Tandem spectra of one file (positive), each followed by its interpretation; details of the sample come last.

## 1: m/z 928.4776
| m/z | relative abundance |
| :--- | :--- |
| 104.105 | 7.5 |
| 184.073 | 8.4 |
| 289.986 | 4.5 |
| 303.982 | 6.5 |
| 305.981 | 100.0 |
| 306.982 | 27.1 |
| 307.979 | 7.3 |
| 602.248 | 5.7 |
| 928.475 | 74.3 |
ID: Not annotated. Observed at 10.3 min.

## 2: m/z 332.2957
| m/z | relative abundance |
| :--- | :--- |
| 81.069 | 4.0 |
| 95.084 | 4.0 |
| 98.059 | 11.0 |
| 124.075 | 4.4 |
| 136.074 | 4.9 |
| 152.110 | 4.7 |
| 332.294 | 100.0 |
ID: Unknown. Observed at 9.1 min.

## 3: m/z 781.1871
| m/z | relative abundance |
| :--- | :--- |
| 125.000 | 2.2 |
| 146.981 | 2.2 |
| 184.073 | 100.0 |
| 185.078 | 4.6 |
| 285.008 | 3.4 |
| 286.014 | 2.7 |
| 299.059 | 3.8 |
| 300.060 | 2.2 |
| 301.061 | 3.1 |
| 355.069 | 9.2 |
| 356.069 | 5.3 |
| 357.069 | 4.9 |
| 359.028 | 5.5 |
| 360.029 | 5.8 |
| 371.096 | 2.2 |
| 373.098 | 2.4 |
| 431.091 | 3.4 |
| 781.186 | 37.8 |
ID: No confident match or formula. Observed at 10.5 min.

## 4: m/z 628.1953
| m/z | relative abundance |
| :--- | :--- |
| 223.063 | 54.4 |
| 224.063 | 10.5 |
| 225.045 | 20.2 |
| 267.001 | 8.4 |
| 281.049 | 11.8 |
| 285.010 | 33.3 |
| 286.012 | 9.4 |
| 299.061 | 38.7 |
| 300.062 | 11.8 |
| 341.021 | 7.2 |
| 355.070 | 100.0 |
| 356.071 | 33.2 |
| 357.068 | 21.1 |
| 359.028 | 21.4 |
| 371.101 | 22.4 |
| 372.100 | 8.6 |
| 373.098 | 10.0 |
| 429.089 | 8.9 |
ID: Not annotated. Observed at 9.5 min.

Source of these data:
Source given for the study: food metagenome
Acquired on: maXis
Preparation in this study: Standard ethanol extraction of food; C18 reversed-phase UHPLC; Bruker maXis Impact qTOF, positive polarity LC-MS/MS.
Extract: ethanol
Method: C18 UHPLC, positive mode, maXis Impact
Material: Stehly Buffalo Jerkey (Black pepper)
Data set: GFOP - Food - plate25 complex mixed
Keywords: GFOP, Food, complex
Accession: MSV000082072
